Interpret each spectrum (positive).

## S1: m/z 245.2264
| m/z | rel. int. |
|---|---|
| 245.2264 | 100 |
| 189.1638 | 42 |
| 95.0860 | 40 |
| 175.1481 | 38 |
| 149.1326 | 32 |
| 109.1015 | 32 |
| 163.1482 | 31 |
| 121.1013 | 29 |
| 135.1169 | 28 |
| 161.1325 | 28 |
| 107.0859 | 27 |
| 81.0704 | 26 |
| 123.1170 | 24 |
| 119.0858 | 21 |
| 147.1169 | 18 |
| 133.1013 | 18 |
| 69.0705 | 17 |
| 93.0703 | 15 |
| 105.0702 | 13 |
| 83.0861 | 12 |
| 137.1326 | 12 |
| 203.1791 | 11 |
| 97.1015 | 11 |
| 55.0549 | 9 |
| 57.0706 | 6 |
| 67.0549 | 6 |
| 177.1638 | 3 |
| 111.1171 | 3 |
Ion formula C18H29+; adduct and structure open. Retention time: 379 s.
Peaks:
- 55.0549 C4H7+
- 57.0706 C4H9+
- 67.0549 C5H7+
- 69.0705 C5H9+
- 81.0704 C6H9+
- 83.0861 C6H11+
- 93.0703 C7H9+
- 95.0860 C7H11+
- 97.1015 C7H13+
- 105.0702 C8H9+
- 107.0859 C8H11+
- 109.1015 C8H13+
- 111.1171 C8H15+
- 119.0858 C9H11+
- 121.1013 C9H13+
- 123.1170 C9H15+
- 133.1013 C10H13+
- 135.1169 C10H15+
- 137.1326 C10H17+
- 147.1169 C11H15+
- 149.1326 C11H17+
- 161.1325 C12H17+
- 163.1482 C12H19+
- 175.1481 C13H19+
- 177.1638 C13H21+
- 189.1638 C14H21+
- 203.1791 C15H23+
- 245.2264 C18H29+ (precursor)

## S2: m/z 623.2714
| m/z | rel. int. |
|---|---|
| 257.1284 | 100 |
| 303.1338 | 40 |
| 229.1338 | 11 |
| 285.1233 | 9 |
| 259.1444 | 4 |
Not annotated. Retention time: 377 s.

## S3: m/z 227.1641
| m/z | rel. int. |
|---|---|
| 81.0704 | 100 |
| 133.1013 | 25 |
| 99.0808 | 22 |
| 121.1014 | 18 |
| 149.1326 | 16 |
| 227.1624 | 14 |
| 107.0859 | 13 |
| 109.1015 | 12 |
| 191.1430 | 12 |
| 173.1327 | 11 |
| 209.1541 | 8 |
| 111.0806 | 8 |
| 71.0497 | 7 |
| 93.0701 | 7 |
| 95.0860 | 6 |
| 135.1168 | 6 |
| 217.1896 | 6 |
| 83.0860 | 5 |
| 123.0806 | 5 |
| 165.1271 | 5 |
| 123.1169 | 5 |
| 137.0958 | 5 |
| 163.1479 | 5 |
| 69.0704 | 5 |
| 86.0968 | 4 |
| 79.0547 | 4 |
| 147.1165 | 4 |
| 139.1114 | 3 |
Ion formula C13H23O3+; adduct and structure open. Retention time: 369 s.
Peaks:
- 69.0704 C5H9+
- 71.0497 C4H7O+
- 81.0704 C6H9+
- 83.0860 C6H11+
- 93.0701 C7H9+
- 95.0860 C7H11+
- 99.0808 C6H11O+
- 107.0859 C8H11+
- 109.1015 C8H13+
- 111.0806 C7H11O+
- 121.1014 C9H13+
- 123.0806 C8H11O+
- 123.1169 C9H15+
- 133.1013 C10H13+
- 135.1168 C10H15+
- 137.0958 C9H13O+
- 149.1326 C11H17+
- 163.1479 C12H19+
- 165.1271 C11H17O+
- 173.1327 C13H17+
- 191.1430 C13H19O+
- 209.1541 C13H21O2+
- 227.1624 C13H23O3+ (precursor)

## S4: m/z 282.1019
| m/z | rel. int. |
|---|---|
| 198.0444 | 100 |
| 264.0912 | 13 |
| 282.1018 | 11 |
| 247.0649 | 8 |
Ion C11H16N5O2S+, likely [M+H]+ of C11H15N5O2S; structure open. Likely class: Imidazopyrimidines. Retention time: 371 s.
Peaks:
- 198.0444 C6H8N5OS+
- 247.0649 C11H11N4OS+
- 264.0912 C11H14N5OS+
- 282.1018 C11H16N5O2S+ (precursor)
Ranked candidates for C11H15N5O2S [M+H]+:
- CSc1nc(NCC=C(C)CO)c2[nH]c(=O)[nH]c2n1 (in silico) 0.10
- other 0.90

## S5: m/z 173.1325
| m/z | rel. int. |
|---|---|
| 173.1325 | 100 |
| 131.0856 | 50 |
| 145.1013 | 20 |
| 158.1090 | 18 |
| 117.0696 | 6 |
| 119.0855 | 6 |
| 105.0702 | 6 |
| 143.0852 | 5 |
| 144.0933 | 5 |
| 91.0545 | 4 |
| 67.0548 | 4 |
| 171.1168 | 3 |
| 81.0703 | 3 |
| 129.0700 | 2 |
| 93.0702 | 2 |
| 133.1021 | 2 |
Ion formula C13H17+; adduct and structure open. Retention time: 384 s.
Peaks:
- 67.0548 C5H7+
- 81.0703 C6H9+
- 91.0545 C7H7+
- 105.0702 C8H9+
- 117.0696 C9H9+
- 119.0855 C9H11+
- 129.0700 C10H9+
- 131.0856 C10H11+
- 143.0852 C11H11+
- 145.1013 C11H13+
- 158.1090 C12H14+•
- 173.1325 C13H17+ (precursor)

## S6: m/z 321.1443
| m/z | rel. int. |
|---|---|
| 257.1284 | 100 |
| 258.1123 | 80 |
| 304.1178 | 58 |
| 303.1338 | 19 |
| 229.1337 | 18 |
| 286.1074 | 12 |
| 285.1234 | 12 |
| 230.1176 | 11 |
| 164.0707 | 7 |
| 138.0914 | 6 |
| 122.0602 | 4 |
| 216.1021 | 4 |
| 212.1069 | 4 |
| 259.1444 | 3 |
Ion formula C16H21N2O5+; adduct and structure open. Retention time: 378 s.
Peaks:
- 122.0602 C7H8NO+
- 138.0914 C8H12NO+
- 164.0707 C9H10NO2+
- 216.1021 C13H14NO2+
- 229.1337 C14H17N2O+
- 230.1176 C14H16NO2+
- 257.1284 C15H17N2O2+
- 258.1123 C15H16NO3+
- 285.1234 C16H17N2O3+
- 286.1074 C16H16NO4+
- 303.1338 C16H19N2O4+
- 304.1178 C16H18NO5+

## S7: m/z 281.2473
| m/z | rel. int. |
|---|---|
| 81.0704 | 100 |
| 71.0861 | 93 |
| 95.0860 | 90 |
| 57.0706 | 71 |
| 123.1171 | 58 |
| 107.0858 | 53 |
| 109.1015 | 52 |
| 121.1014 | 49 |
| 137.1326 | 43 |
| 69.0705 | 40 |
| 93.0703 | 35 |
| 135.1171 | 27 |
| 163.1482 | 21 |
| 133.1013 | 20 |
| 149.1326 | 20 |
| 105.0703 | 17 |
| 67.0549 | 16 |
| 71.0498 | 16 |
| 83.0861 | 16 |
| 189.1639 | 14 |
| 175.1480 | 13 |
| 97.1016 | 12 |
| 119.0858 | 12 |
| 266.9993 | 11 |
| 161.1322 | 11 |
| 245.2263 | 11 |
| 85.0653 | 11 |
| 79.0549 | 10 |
Ion formula C18H33O2+; adduct and structure open. Likely class: Fatty Acyls. Retention time: 379 s.
Peaks:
- 57.0706 C4H9+
- 67.0549 C5H7+
- 69.0705 C5H9+
- 71.0498 C4H7O+
- 71.0861 C5H11+
- 79.0549 C6H7+
- 81.0704 C6H9+
- 83.0861 C6H11+
- 85.0653 C5H9O+
- 93.0703 C7H9+
- 95.0860 C7H11+
- 97.1016 C7H13+
- 105.0703 C8H9+
- 107.0858 C8H11+
- 109.1015 C8H13+
- 119.0858 C9H11+
- 121.1014 C9H13+
- 123.1171 C9H15+
- 133.1013 C10H13+
- 135.1171 C10H15+
- 137.1326 C10H17+
- 149.1326 C11H17+
- 163.1482 C12H19+
- 245.2263 C18H29+

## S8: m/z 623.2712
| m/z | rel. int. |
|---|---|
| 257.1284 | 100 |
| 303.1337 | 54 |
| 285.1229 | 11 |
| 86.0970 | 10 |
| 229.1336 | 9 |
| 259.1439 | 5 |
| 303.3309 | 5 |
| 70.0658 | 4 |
No confident match or formula. Retention time: 382 s.

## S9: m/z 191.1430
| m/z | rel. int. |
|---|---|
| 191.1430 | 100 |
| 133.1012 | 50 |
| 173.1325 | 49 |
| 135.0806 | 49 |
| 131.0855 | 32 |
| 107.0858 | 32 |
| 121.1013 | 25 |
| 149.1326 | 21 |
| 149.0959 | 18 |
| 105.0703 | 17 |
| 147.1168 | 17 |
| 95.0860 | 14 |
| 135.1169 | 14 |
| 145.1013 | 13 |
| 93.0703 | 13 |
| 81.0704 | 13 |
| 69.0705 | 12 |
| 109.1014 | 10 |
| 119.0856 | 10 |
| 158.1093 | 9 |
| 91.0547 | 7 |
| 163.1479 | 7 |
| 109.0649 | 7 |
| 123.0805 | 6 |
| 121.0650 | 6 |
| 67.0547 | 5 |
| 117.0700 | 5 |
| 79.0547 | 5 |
Ion formula C13H19O+; adduct and structure open. Retention time: 382 s.
Peaks:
- 67.0547 C5H7+
- 69.0705 C5H9+
- 79.0547 C6H7+
- 81.0704 C6H9+
- 91.0547 C7H7+
- 93.0703 C7H9+
- 95.0860 C7H11+
- 105.0703 C8H9+
- 107.0858 C8H11+
- 109.0649 C7H9O+
- 109.1014 C8H13+
- 117.0700 C9H9+
- 119.0856 C9H11+
- 121.0650 C8H9O+
- 121.1013 C9H13+
- 123.0805 C8H11O+
- 131.0855 C10H11+
- 133.1012 C10H13+
- 135.0806 C9H11O+
- 135.1169 C10H15+
- 145.1013 C11H13+
- 147.1168 C11H15+
- 149.0959 C10H13O+
- 149.1326 C11H17+
- 158.1093 C12H14+•
- 163.1479 C12H19+
- 173.1325 C13H17+
- 191.1430 C13H19O+ (precursor)

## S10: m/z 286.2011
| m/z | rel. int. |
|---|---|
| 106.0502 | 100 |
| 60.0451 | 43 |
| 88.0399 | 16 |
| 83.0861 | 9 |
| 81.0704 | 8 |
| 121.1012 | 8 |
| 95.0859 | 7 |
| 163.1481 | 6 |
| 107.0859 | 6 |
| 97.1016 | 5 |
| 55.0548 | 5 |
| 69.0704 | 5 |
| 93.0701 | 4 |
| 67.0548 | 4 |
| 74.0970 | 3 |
Ion formula C15H28NO4+; adduct and structure open. Likely class: Carboxylic acids and derivatives. Retention time: 370 s.
Peaks:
- 55.0548 C4H7+
- 60.0451 C2H6NO+
- 69.0704 C5H9+
- 81.0704 C6H9+
- 83.0861 C6H11+
- 88.0399 C3H6NO2+
- 95.0859 C7H11+
- 97.1016 C7H13+
- 106.0502 C3H8NO3+
- 107.0859 C8H11+
- 121.1012 C9H13+
- 163.1481 C12H19+

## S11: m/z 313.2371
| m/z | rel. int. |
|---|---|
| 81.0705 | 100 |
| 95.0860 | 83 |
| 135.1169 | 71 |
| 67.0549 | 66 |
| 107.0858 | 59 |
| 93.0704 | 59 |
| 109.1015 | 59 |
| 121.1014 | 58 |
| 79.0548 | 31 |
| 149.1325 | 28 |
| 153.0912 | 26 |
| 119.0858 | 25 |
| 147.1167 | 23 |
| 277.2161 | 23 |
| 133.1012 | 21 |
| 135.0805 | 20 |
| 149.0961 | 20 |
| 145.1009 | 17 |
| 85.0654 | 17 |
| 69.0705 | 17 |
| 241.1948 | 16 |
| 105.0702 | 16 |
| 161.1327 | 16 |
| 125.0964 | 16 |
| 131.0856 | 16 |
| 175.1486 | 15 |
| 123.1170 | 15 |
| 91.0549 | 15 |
Ion formula C18H33O4+; adduct and structure open. Likely class: Fatty Acyls. Retention time: 384 s.
Peaks:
- 67.0549 C5H7+
- 69.0705 C5H9+
- 79.0548 C6H7+
- 81.0705 C6H9+
- 85.0654 C5H9O+
- 91.0549 C7H7+
- 93.0704 C7H9+
- 95.0860 C7H11+
- 105.0702 C8H9+
- 107.0858 C8H11+
- 109.1015 C8H13+
- 119.0858 C9H11+
- 121.1014 C9H13+
- 123.1170 C9H15+
- 125.0964 C8H13O+
- 131.0856 C10H11+
- 133.1012 C10H13+
- 135.0805 C9H11O+
- 135.1169 C10H15+
- 145.1009 C11H13+
- 147.1167 C11H15+
- 149.0961 C10H13O+
- 149.1325 C11H17+
- 153.0912 C9H13O2+
- 161.1327 C12H17+
- 241.1948 C18H25+
- 277.2161 C18H29O2+

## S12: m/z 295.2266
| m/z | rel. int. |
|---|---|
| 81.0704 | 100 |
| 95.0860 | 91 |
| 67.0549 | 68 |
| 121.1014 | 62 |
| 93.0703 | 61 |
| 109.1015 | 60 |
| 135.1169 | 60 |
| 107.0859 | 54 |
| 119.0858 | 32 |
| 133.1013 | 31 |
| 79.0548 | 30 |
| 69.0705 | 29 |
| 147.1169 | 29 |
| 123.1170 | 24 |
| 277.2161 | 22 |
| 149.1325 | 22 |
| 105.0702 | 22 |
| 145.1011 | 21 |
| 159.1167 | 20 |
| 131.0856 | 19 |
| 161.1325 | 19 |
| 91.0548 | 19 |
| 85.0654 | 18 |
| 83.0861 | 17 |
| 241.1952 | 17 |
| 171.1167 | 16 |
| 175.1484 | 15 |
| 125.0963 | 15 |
Ion formula C18H31O3+; adduct and structure open. Retention time: 383 s.
Peaks:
- 67.0549 C5H7+
- 69.0705 C5H9+
- 79.0548 C6H7+
- 81.0704 C6H9+
- 83.0861 C6H11+
- 85.0654 C5H9O+
- 91.0548 C7H7+
- 93.0703 C7H9+
- 95.0860 C7H11+
- 105.0702 C8H9+
- 107.0859 C8H11+
- 109.1015 C8H13+
- 119.0858 C9H11+
- 121.1014 C9H13+
- 123.1170 C9H15+
- 125.0963 C8H13O+
- 131.0856 C10H11+
- 133.1013 C10H13+
- 135.1169 C10H15+
- 145.1011 C11H13+
- 147.1169 C11H15+
- 149.1325 C11H17+
- 159.1167 C12H15+
- 161.1325 C12H17+
- 175.1484 C13H19+
- 241.1952 C18H25+
- 277.2161 C18H29O2+

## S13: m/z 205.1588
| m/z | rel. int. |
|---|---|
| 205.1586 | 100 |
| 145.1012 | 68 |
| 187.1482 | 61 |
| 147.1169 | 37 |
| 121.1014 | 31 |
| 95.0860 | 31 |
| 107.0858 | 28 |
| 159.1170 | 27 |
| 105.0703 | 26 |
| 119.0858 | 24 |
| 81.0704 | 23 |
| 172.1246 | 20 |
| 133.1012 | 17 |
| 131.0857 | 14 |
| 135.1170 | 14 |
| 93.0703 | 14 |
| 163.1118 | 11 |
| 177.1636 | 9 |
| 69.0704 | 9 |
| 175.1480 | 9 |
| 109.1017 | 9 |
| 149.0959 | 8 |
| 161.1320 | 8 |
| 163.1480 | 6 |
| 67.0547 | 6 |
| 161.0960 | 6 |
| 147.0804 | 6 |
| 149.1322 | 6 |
Ion formula C14H21O+; adduct and structure open. Retention time: 375 s.
Peaks:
- 67.0547 C5H7+
- 69.0704 C5H9+
- 81.0704 C6H9+
- 93.0703 C7H9+
- 95.0860 C7H11+
- 105.0703 C8H9+
- 107.0858 C8H11+
- 109.1017 C8H13+
- 119.0858 C9H11+
- 121.1014 C9H13+
- 131.0857 C10H11+
- 133.1012 C10H13+
- 135.1170 C10H15+
- 145.1012 C11H13+
- 147.0804 C10H11O+
- 147.1169 C11H15+
- 149.0959 C10H13O+
- 149.1322 C11H17+
- 159.1170 C12H15+
- 161.0960 C11H13O+
- 161.1320 C12H17+
- 163.1118 C11H15O+
- 163.1480 C12H19+
- 172.1246 C13H16+•
- 175.1480 C13H19+
- 177.1636 C13H21+
- 187.1482 C14H19+
- 205.1586 C14H21O+ (precursor)

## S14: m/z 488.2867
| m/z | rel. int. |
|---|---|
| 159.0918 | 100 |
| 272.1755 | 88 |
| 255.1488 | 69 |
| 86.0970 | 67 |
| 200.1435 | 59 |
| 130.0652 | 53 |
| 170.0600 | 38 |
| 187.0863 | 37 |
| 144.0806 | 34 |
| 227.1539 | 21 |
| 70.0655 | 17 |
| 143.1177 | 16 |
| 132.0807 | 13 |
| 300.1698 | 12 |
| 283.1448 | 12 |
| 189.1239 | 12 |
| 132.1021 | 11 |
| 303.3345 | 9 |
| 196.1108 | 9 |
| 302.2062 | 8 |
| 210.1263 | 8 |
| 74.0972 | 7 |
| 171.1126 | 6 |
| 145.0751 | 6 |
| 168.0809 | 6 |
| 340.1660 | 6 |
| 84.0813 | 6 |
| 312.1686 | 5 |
Ion C25H38N5O5+, likely [M+H]+ of C25H37N5O5; structure open. Likely class: Polypeptides. Retention time: 380 s.
Peaks:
- 70.0655 C4H8N+
- 74.0972 C4H12N+
- 84.0813 C5H10N+
- 86.0970 C5H12N+
- 130.0652 C9H8N+
- 132.0807 C9H10N+
- 132.1021 C6H14NO2+
- 143.1177 C7H15N2O+
- 144.0806 C10H10N+
- 159.0918 C10H11N2+
- 168.0809 C12H10N+
- 170.0600 C11H8NO+
- 171.1126 C8H15N2O2+
- 187.0863 C11H11N2O+
- 189.1239 C8H17N2O3+
- 200.1435 C14H18N+
- 255.1488 C14H17N5+•
- 272.1755 C16H22N3O+
- 283.1448 C17H19N2O2+
- 300.1698 C14H24N2O5+•
- 340.1660 C19H22N3O3+
Ranked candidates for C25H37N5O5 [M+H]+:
- CC(C)CC(NC(=O)C(N)Cc1c[nH]c2ccccc12)C(=O)NC(CC(C)C)C(=O)NCC(=O)O (in silico) 0.06
- CCC(C)C(NC(=O)C(N)Cc1c[nH]c2ccccc12)C(=O)NC(CC(C)C)C(=O)NCC(=O)O (in silico) 0.05
- other 0.89

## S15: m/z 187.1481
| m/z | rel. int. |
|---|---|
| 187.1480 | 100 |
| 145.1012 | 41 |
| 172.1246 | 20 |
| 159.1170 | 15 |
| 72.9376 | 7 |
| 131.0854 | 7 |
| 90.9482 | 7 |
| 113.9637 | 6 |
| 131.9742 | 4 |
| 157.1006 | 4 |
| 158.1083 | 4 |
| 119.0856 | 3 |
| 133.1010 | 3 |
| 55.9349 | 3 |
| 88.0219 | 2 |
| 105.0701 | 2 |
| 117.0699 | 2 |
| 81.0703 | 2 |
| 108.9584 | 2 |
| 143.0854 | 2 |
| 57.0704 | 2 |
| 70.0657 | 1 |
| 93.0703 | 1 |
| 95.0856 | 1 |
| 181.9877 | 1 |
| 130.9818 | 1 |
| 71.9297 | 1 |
Ion formula C14H19+; adduct and structure open. Retention time: 375 s.
Peaks:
- 57.0704 C4H9+
- 81.0703 C6H9+
- 105.0701 C8H9+
- 117.0699 C9H9+
- 119.0856 C9H11+
- 131.0854 C10H11+
- 133.1010 C10H13+
- 143.0854 C11H11+
- 145.1012 C11H13+
- 159.1170 C12H15+
- 172.1246 C13H16+•
- 187.1480 C14H19+ (precursor)

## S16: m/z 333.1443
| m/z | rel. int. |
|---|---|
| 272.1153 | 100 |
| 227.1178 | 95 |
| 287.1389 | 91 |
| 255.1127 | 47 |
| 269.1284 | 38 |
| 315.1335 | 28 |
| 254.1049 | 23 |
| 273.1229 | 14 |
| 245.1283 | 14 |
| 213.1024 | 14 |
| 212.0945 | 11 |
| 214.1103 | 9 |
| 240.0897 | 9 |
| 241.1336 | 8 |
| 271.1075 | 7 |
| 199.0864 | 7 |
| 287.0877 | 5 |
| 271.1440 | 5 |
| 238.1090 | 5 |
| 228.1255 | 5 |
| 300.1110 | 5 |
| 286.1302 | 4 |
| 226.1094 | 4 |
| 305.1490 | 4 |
Ion C17H21N2O5+, likely [M+H]+ of C17H20N2O5; structure open. Retention time: 381 s.
Peaks:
- 199.0864 C12H11N2O+
- 212.0945 C13H12N2O+•
- 213.1024 C13H13N2O+
- 227.1178 C14H15N2O+
- 238.1090 C12H16NO4+
- 241.1336 C15H17N2O+
- 245.1283 C14H17N2O2+
- 254.1049 C15H14N2O2+•
- 255.1127 C15H15N2O2+
- 269.1284 C16H17N2O2+
- 271.1075 C15H15N2O3+
- 271.1440 C16H19N2O2+
- 272.1153 C15H16N2O3+•
- 287.1389 C16H19N2O3+

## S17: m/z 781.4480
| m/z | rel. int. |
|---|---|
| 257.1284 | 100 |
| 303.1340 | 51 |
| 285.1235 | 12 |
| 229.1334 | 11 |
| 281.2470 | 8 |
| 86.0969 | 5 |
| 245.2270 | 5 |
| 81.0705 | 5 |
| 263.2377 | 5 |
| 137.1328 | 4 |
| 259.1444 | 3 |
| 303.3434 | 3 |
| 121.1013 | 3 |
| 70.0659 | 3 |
Unassigned. Retention time: 380 s.

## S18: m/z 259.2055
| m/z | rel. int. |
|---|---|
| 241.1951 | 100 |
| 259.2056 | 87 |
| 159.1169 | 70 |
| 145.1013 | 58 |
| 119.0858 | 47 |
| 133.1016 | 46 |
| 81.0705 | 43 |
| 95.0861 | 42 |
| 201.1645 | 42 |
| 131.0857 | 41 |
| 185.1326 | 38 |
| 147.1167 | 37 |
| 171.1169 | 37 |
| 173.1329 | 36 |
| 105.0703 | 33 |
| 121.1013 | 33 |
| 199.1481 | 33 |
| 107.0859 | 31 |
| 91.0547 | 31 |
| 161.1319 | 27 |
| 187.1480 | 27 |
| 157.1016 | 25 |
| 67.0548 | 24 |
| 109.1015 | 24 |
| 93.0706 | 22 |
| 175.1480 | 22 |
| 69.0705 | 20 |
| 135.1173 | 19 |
Ion formula C18H27O+; adduct and structure open. Retention time: 383 s.
Peaks:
- 67.0548 C5H7+
- 69.0705 C5H9+
- 81.0705 C6H9+
- 91.0547 C7H7+
- 93.0706 C7H9+
- 95.0861 C7H11+
- 105.0703 C8H9+
- 107.0859 C8H11+
- 109.1015 C8H13+
- 119.0858 C9H11+
- 121.1013 C9H13+
- 131.0857 C10H11+
- 133.1016 C10H13+
- 135.1173 C10H15+
- 145.1013 C11H13+
- 147.1167 C11H15+
- 157.1016 C12H13+
- 159.1169 C12H15+
- 171.1169 C13H15+
- 173.1329 C13H17+
- 175.1480 C13H19+
- 185.1326 C14H17+
- 187.1480 C14H19+
- 199.1481 C15H19+
- 201.1645 C15H21+
- 241.1951 C18H25+
- 259.2056 C18H27O+ (precursor)

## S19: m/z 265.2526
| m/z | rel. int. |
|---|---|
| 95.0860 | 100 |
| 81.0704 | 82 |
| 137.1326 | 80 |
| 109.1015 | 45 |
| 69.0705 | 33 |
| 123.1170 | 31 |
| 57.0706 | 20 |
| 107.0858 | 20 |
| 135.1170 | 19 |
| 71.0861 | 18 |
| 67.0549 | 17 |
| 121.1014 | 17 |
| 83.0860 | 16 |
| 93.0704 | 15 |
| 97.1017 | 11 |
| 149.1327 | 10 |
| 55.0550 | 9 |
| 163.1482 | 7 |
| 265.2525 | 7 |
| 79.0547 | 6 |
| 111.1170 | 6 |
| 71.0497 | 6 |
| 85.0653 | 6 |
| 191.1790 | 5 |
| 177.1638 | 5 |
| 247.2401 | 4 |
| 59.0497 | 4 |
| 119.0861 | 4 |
Ion formula C18H33O+; adduct and structure open. Retention time: 377 s.
Peaks:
- 55.0550 C4H7+
- 57.0706 C4H9+
- 59.0497 C3H7O+
- 67.0549 C5H7+
- 69.0705 C5H9+
- 71.0497 C4H7O+
- 71.0861 C5H11+
- 79.0547 C6H7+
- 81.0704 C6H9+
- 83.0860 C6H11+
- 85.0653 C5H9O+
- 93.0704 C7H9+
- 95.0860 C7H11+
- 97.1017 C7H13+
- 107.0858 C8H11+
- 109.1015 C8H13+
- 111.1170 C8H15+
- 119.0861 C9H11+
- 121.1014 C9H13+
- 123.1170 C9H15+
- 135.1170 C10H15+
- 137.1326 C10H17+
- 149.1327 C11H17+
- 163.1482 C12H19+
- 177.1638 C13H21+
- 191.1790 C14H23+
- 265.2525 C18H33O+ (precursor)

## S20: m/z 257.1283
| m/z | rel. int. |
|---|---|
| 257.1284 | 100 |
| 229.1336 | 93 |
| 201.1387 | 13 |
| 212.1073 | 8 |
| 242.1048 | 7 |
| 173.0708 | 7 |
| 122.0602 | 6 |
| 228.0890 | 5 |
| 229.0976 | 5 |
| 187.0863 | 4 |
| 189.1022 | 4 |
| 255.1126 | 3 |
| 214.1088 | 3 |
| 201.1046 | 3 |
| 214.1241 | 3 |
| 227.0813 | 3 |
Ion formula C15H17N2O2+; adduct and structure open. Retention time: 377 s.
Peaks:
- 122.0602 C7H8NO+
- 173.0708 C10H9N2O+
- 187.0863 C11H11N2O+
- 189.1022 C11H13N2O+
- 201.1387 C13H17N2+
- 212.1073 C14H14NO+
- 229.0976 C13H13N2O2+
- 229.1336 C14H17N2O+
- 257.1284 C15H17N2O2+ (precursor)

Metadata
Organism or sample type: Chlorogloeopsis fritschii PCC 6912
MS platform: Q Exactive HF
Extract: solid phase extraction
Setting: shaking flask culture
Material: culture supernatant
Study: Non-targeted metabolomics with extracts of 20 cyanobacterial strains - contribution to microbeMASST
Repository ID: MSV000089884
